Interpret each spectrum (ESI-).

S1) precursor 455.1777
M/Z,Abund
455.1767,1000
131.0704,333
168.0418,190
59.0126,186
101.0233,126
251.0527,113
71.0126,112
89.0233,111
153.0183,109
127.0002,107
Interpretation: The ion is C18H31O13-. Confidence 0.97. Retention 5.4 min. Energy setting: 40.
Peak formulas, by exact mass: 455.1767 C18H31O13- (precursor) | 168.0418 C8H8O4-• | 153.0183 C7H5O4- | 131.0704 C6H11O3- | 101.0233 C4H5O3- | 89.0233 C3H5O3- | 71.0126 C3H3O2- | 59.0126 C2H3O2-

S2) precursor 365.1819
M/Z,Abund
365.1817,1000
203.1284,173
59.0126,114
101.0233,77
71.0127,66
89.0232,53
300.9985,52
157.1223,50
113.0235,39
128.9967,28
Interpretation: Ion C16H29O9-, likely [M-H]- of C16H30O9; structure open. Confidence 0.99. Retention 5.5 min. Energy setting: 40.
Peak formulas, by exact mass: 365.1817 C16H29O9- (precursor) | 203.1284 C10H19O4- | 157.1223 C9H17O2- | 113.0235 C5H5O3- | 101.0233 C4H5O3- | 89.0232 C3H5O3- | 71.0127 C3H3O2- | 59.0126 C2H3O2-

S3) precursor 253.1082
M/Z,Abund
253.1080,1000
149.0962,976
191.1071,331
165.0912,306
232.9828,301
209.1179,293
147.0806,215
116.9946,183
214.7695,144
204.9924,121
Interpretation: The ion is C13H17O5-. Confidence 1.00. Retention 5.5 min. Energy setting: 40.
Peak formulas, by exact mass: 253.1080 C13H17O5- (precursor) | 209.1179 C12H17O3- (loss of CO2) | 191.1071 C12H15O2- (loss of CH2O3) | 165.0912 C10H13O2- (loss of C3H4O3) | 149.0962 C10H13O- | 147.0806 C10H11O-

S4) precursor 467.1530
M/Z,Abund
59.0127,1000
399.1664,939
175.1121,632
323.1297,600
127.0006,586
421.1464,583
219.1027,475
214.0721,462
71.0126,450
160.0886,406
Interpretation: The ion is C20H28NaO11-. This ion alone may not settle the call. Confidence 0.95. Retention 5.6 min. Energy setting: 40.
Peak formulas, by exact mass: 421.1464 C19H26NaO9- (loss of CH2O2) | 175.1121 C12H15O- | 160.0886 C11H12O-• | 127.0006 C3H4NaO4- | 71.0126 C3H3O2- | 59.0127 C2H3O2-

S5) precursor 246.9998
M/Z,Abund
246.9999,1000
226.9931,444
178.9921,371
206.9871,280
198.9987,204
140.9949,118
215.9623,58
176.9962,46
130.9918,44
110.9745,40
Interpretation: The ion is C8H2F7O-. Confidence 0.95. Retention 6.5 min. Energy setting: 40.
Peak formulas, by exact mass: 246.9999 C8H2F7O- (precursor) | 226.9931 C8HF6O- (loss of HF) | 176.9962 C7HF4O- (loss of CHF3)

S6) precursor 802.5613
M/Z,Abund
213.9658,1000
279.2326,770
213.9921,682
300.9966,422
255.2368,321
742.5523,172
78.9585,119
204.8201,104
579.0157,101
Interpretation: [M+HCOO]- of PC 34:2, C42H80NO8P. Confidence 0.92. Retention 7.3 min. Energy setting: 40.
Peak formulas, by exact mass: 78.9585 O3P-

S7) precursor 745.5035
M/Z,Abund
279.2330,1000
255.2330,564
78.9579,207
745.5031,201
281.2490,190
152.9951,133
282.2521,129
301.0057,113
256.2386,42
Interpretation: [M-H]- of PG 16:0_18:2, C40H75O10P (rule-based lipid annotation). Retention 7.4 min. Energy setting: 40.
Peak formulas, by exact mass: 745.5031 C40H74O10P- (precursor) | 152.9951 C3H6O5P- | 78.9579 O3P-

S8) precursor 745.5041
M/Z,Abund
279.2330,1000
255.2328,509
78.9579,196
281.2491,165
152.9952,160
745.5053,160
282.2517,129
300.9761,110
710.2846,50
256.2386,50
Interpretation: Level 3: PG 16:0_18:2 | C40H75O10P | [M-H]-. Retention 7.6 min. Energy setting: 40.
Peak formulas, by exact mass: 745.5053 C40H74O10P- (precursor) | 152.9952 C3H6O5P- | 78.9579 O3P-

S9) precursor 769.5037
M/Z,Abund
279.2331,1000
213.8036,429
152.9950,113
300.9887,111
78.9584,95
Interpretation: Lipid: PG 18:2_18:2 (C42H75O10P, [M-H]-). Retention 7.7 min. Energy setting: 40.
Peak formulas, by exact mass: 152.9950 C3H6O5P- | 78.9584 O3P-

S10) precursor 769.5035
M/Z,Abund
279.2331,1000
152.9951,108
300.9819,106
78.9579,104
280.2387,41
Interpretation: PG 18:2_18:2, C42H75O10P, [M-H]-; phosphatidylglycerol (or its isomer BMP) by its class-specific fragments. Retention 7.8 min. Energy setting: 40.
Peak formulas, by exact mass: 152.9951 C3H6O5P- | 78.9579 O3P-

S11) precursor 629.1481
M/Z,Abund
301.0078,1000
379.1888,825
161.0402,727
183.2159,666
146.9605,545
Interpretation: Unknown. Retention 7.9 min. Energy setting: 40.

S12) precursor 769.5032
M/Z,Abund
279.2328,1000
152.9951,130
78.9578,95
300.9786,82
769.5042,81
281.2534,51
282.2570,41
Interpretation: PG 18:2_18:2, C42H75O10P, [M-H]-; phosphatidylglycerol (or its isomer BMP) by its class-specific fragments. Retention 8.0 min. Energy setting: 40.
Peak formulas, by exact mass: 769.5042 C42H74O10P- (precursor) | 152.9951 C3H6O5P- | 78.9578 O3P-

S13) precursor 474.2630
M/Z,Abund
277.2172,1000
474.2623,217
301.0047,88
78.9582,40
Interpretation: [M-H]- of LPE 18:3, C23H42NO7P (rule-based lipid annotation). Retention 8.2 min. Energy setting: 40.
Peak formulas, by exact mass: 474.2623 C23H41NO7P- (precursor) | 78.9582 O3P-

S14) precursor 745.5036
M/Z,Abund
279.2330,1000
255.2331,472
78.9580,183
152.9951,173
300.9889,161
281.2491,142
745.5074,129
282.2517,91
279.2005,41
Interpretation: phosphatidylglycerol (or its isomer BMP); PG 16:0_18:2; C40H75O10P; [M-H]-. Chain lengths come from the fragments; sn-positions and double-bond positions are open. Retention 8.3 min. Energy setting: 40.
Peak formulas, by exact mass: 152.9951 C3H6O5P- | 78.9580 O3P-

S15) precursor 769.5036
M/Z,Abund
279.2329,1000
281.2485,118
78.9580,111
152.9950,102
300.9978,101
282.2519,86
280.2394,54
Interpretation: Head-group and chain ions give phosphatidylglycerol (or its isomer BMP): PG 18:2_18:2, C42H75O10P, [M-H]-. Retention 8.4 min. Energy setting: 40.
Peak formulas, by exact mass: 152.9950 C3H6O5P- | 78.9580 O3P-

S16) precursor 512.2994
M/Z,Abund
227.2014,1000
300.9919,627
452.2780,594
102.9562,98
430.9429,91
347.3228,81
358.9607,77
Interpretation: [M+HCOO]- of LPC 14:0, C22H46NO7P (rule-based lipid annotation). Retention 8.4 min. Energy setting: 40.

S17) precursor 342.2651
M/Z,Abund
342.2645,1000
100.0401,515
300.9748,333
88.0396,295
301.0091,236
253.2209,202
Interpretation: The ion is C19H36NO4-. Confidence 0.97. Retention 8.5 min. Energy setting: 40.
Peak formulas, by exact mass: 342.2645 C19H36NO4- (precursor) | 100.0401 C4H6NO2- | 88.0396 C3H6NO2-

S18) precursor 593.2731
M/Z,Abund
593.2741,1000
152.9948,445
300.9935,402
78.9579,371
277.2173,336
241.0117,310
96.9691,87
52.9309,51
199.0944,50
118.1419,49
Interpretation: [M-H]- of LPI 18:3, C27H47O12P (rule-based lipid annotation). Retention 8.5 min. Energy setting: 40.
Peak formulas, by exact mass: 593.2741 C27H46O12P- (precursor) | 152.9948 C3H6O5P- | 96.9691 H2O4P- | 78.9579 O3P-

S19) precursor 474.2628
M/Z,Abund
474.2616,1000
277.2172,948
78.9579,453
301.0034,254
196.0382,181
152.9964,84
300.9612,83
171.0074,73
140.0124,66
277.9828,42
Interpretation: Fragments are those of a lysophosphatidylethanolamine. Mass fits LPE 18:3, C23H42NO7P, as [M-H]-. The chain is known only by its carbons and double bonds. Retention 8.6 min. Energy setting: 40.
Peak formulas, by exact mass: 474.2616 C23H41NO7P- (precursor) | 78.9579 O3P-

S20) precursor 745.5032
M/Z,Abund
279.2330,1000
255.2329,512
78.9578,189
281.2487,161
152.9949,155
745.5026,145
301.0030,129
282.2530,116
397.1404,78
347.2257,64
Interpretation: Lipid: PG 16:0_18:2 (C40H75O10P, [M-H]-). Retention 8.7 min. Energy setting: 40.
Peak formulas, by exact mass: 745.5026 C40H74O10P- (precursor) | 397.1404 C19H26O7P- | 152.9949 C3H6O5P- | 78.9578 O3P-

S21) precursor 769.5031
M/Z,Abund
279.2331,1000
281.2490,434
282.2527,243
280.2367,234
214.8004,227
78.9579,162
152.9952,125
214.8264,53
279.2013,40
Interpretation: Level 3: PG 18:2_18:2 | C42H75O10P | [M-H]-. Retention 8.7 min. Energy setting: 40.
Peak formulas, by exact mass: 152.9952 C3H6O5P- | 78.9579 O3P-

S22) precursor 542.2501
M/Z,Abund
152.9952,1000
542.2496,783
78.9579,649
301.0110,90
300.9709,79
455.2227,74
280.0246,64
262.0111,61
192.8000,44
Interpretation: [M+Na-2H]- of LPS 18:2, C24H44NO9P. This ion alone may not settle the call. Confidence 0.91. Retention 8.7 min. Energy setting: 40.
Peak formulas, by exact mass: 542.2496 C24H42NNaO9P- (precursor) | 300.9709 C8H7NaO9P- | 78.9579 O3P-

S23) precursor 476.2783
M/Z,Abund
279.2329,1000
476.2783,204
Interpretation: Lipid: LPE 18:2 (C23H44NO7P, [M-H]-). Retention 8.8 min. Energy setting: 40.

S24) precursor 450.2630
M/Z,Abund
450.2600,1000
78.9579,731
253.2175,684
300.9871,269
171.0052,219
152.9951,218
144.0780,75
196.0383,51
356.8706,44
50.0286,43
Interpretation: Level 3: LPE 16:1 | C21H42NO7P | [M-H]-. The chain is known only by its carbons and double bonds. Retention 8.8 min. Energy setting: 40.
Peak formulas, by exact mass: 450.2600 C21H41NO7P- (precursor) | 171.0052 C3H8O6P- | 152.9951 C3H6O5P- | 78.9579 O3P-

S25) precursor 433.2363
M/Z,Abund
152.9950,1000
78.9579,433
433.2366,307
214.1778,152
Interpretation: The ion is C21H38O7P-. Class: Glycerophospholipids. Confidence 1.00. Retention 9.0 min. Energy setting: 40.
Peak formulas, by exact mass: 433.2366 C21H38O7P- (precursor) | 152.9950 C3H6O5P- | 78.9579 O3P-

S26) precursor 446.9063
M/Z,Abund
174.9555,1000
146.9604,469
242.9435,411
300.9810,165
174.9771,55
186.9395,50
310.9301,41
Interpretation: Unknown. Retention 9.0 min. Energy setting: 40.

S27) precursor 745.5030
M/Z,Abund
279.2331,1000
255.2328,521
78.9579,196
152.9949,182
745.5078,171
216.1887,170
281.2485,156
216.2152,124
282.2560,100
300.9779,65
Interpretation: Lipid: PG 16:0_18:2 (C40H75O10P, [M-H]-). Retention 9.0 min. Energy setting: 40.
Peak formulas, by exact mass: 152.9949 C3H6O5P- | 78.9579 O3P-

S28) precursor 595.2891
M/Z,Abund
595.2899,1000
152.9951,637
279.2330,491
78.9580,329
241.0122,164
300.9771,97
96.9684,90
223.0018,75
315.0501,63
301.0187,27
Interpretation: C27H49O12P, seen as [M-H]-: LPI 18:2. Double-bond position and branching are not determined. Class: lysophosphatidylinositol. Retention 9.0 min. Energy setting: 40.
Peak formulas, by exact mass: 595.2899 C27H48O12P- (precursor) | 315.0501 C16H11O7- | 152.9951 C3H6O5P- | 96.9684 H2O4P- | 78.9580 O3P-

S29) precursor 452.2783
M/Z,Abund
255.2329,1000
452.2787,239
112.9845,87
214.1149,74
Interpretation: Lipid: LPE 16:0 (C21H44NO7P, [M-H]-). Retention 9.1 min. Energy setting: 40.

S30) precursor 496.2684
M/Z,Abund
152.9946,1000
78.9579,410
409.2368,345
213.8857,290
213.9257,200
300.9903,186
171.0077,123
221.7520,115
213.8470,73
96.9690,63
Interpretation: The ion is C22H43NO9P-. Class: Glycerophospholipids. Confidence 1.00. Retention 9.1 min. Energy setting: 40.
Peak formulas, by exact mass: 152.9946 C3H6O5P- | 96.9690 H2O4P- | 78.9579 O3P-

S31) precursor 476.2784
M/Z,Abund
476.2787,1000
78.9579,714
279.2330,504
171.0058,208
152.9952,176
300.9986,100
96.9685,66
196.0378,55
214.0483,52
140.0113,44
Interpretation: [M-H]- of LPE 18:2, C23H44NO7P (rule-based lipid annotation). The chain is known only by its carbons and double bonds. Retention 9.3 min. Energy setting: 40.
Peak formulas, by exact mass: 476.2787 C23H43NO7P- (precursor) | 196.0378 C5H11NO5P- | 171.0058 C3H8O6P- | 152.9952 C3H6O5P- | 140.0113 C2H7NO4P- | 96.9685 H2O4P- | 78.9579 O3P-

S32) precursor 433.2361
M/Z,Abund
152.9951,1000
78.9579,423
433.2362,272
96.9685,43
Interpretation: Ion C21H38O7P-, likely [M-H]- of C21H39O7P; structure open. Class: Glycerophospholipids. Confidence 1.00. Retention 9.3 min. Energy setting: 40.
Peak formulas, by exact mass: 433.2362 C21H38O7P- (precursor) | 152.9951 C3H6O5P- | 96.9685 H2O4P- | 78.9579 O3P-

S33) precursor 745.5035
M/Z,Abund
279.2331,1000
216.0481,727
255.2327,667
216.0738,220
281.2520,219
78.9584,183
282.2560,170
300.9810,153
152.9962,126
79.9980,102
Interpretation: Lipid: PG 16:0_18:2 (C40H75O10P, [M-H]-). Retention 9.4 min. Energy setting: 40.
Peak formulas, by exact mass: 78.9584 O3P-

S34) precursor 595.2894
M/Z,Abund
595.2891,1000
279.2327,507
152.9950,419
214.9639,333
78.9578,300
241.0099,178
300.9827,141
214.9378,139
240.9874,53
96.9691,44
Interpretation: [M-H]- of LPI 18:2, C27H49O12P (rule-based lipid annotation). Retention 9.4 min. Energy setting: 40.
Peak formulas, by exact mass: 595.2891 C27H48O12P- (precursor) | 241.0099 C6H10O8P- | 152.9950 C3H6O5P- | 96.9691 H2O4P- | 78.9578 O3P-

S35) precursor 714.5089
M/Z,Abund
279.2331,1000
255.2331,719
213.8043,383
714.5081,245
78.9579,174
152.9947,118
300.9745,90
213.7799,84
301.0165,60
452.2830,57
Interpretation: Level 3: PE 16:0_18:2 | C39H74NO8P | [M-H]-. Retention 9.4 min. Energy setting: 40.
Peak formulas, by exact mass: 714.5081 C39H73NO8P- (precursor) | 152.9947 C3H6O5P- | 78.9579 O3P-

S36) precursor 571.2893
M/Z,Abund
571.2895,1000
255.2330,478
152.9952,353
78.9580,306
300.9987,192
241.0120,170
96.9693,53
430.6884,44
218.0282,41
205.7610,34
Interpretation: [M-H]- of LPI 16:0, C25H49O12P (rule-based lipid annotation). The spectrum gives chain length, not branching or attachment site. Retention 9.6 min. Energy setting: 40.
Peak formulas, by exact mass: 571.2895 C25H48O12P- (precursor) | 152.9952 C3H6O5P- | 96.9693 H2O4P- | 78.9580 O3P-

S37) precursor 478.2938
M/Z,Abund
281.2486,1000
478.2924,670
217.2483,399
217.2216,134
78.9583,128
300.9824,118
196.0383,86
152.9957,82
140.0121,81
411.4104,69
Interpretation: lysophosphatidylethanolamine; LPE 18:1; C23H46NO7P; [M-H]-. Retention 9.7 min. Energy setting: 40.
Peak formulas, by exact mass: 478.2924 C23H45NO7P- (precursor) | 152.9957 C3H6O5P- | 78.9583 O3P-

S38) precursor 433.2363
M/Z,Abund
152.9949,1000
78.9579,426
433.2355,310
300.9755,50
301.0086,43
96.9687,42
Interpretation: Ion C21H38O7P-, likely [M-H]- of C21H39O7P; structure open. Class: Glycerophospholipids. Confidence 0.98. Retention 9.7 min. Energy setting: 40.
Peak formulas, by exact mass: 433.2355 C21H38O7P- (precursor) | 152.9949 C3H6O5P- | 96.9687 H2O4P- | 78.9579 O3P-

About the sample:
Sample origin: Triticum aestivum
Mass spectrometer: Thermo Q Exactive HF-X Orbitrap
Study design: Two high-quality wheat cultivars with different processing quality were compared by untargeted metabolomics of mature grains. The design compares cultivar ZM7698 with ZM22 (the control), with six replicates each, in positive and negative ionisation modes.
Material: grain
Method: negative polarity, C18
Extract: 80% methanol
Strain: Zhoumai 22
Run details: sample source: wheat grains
Title: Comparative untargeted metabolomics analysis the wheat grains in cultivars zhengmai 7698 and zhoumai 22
